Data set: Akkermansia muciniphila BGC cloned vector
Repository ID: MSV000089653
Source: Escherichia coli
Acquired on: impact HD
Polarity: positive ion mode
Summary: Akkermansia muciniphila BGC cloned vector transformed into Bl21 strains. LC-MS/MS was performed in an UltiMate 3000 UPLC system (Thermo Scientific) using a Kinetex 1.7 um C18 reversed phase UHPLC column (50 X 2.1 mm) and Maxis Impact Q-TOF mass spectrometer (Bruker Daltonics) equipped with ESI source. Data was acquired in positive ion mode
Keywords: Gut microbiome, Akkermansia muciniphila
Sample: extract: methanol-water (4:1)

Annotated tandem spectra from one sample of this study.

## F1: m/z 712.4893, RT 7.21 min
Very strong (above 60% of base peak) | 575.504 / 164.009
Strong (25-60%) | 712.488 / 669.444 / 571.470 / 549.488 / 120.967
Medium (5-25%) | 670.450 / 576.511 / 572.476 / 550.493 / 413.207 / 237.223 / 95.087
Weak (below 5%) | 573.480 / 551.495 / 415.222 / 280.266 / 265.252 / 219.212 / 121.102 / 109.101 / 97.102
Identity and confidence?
C37H72NNaO8P+; most likely C37H72NO8P as [M+Na]+. No structure assigned. Class: Glycerophospholipids. (p = 0.93).
Fragment ions: 95.087 C7H11+; 97.102 C7H13+; 164.009 C2H8NNaO4P+; 219.212 C16H27+; 237.223 C16H29O+; 265.252 C16H34NaO+; 280.266 C18H34NO+; 413.207 C19H35NaO6P+; 571.470 C35H64NaO4+; 575.504 C35H68NaO4+; 712.488 C37H72NNaO8P+ precursor

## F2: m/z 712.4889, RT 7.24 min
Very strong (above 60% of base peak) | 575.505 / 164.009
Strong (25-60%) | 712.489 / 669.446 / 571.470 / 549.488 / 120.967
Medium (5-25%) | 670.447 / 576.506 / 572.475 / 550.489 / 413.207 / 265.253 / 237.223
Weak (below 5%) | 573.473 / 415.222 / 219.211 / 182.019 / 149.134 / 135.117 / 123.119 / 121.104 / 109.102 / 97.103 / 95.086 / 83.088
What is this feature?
C37H72NNaO8P+; most likely C37H72NO8P as [M+Na]+. No structure assigned. (p = 0.93).
Fragment ions: 109.102 C8H13+; 135.117 C10H15+; 149.134 C11H17+; 164.009 C2H8NNaO4P+; 237.223 C16H29O+; 413.207 C19H35NaO6P+; 571.470 C35H64NaO4+; 575.505 C35H68NaO4+; 669.446 C35H67NaO8P+ (C2H5N lost); 712.489 C37H72NNaO8P+ precursor

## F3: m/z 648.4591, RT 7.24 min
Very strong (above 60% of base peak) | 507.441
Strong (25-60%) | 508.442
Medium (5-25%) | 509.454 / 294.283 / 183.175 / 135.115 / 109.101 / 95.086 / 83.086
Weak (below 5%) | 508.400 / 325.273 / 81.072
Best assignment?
phosphatidylethanolamine; PE 29:1; C34H66NO8P; [M+H]+. Sum composition; the individual chains are not resolved.
Fragment ions: 83.086 C6H11+; 95.086 C7H11+; 109.101 C8H13+; 183.175 C12H23O+; 325.273 C20H37O3+; 507.441 C32H59O4+

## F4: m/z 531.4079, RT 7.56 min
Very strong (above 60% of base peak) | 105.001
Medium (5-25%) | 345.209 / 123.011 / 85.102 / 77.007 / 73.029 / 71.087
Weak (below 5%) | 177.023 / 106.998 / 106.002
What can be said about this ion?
C30H59O5S+; most likely C30H58O5S as [M+H]+. No structure assigned. (p = 1.00).
Fragment ions: 71.087 C5H11+; 73.029 C3H5O2+; 77.007 C2H5OS+; 85.102 C6H13+; 105.001 C3H5O2S+; 106.998 C2H3O5+; 123.011 C3H7O3S+; 345.209 C18H33O4S+
Ranked candidates for C30H58O5S [M+H]+: Didodecyl 3,3'-sulphinylbispropionate, CCCCCCCCCCCCOC(=O)CC[S+]([O-])CCC(=O)OCCCCCCCCCCCC, p=0.44; CCCCCCCCCCCCOC(=O)CCSCCC(=O)OCCCCCCC(O)CCCCC, p=0.04; CCCCCCCCCCCCOC(=O)CCSCC(O)C(=O)OCCCCCCCCCCCC, p=0.03; CCCCCCCCCCCCOC(=O)CCSCCC(=O)OCCCCCCCCCCCCO (in silico), p=0.03; other, p=0.46

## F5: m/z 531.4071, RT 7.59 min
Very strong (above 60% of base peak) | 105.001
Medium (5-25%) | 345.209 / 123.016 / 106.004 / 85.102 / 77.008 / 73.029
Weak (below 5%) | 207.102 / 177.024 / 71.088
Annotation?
C30H59O5S+; most likely C30H58O5S as [M+H]+. No structure assigned. Class: Carboxylic acids and derivatives. (p = 0.99).
Fragment ions: 73.029 C3H5O2+; 85.102 C6H13+; 105.001 C3H5O2S+; 177.024 C6H9O4S+; 207.102 C12H15O3+; 345.209 C18H33O4S+
Ranked candidates for C30H58O5S [M+H]+: Didodecyl 3,3'-sulphinylbispropionate, CCCCCCCCCCCCOC(=O)CC[S+]([O-])CCC(=O)OCCCCCCCCCCCC, p=0.44; CCCCCCCCCCCCOC(=O)CCSCCC(=O)OCCCCCCC(O)CCCCC, p=0.04; CCCCCCCCCCCCOC(=O)CCSCC(O)C(=O)OCCCCCCCCCCCC, p=0.03; CCCCCCCCCCCCOC(=O)CCSCCC(=O)OCCCCCCCCCCCCO (in silico), p=0.03; other, p=0.46
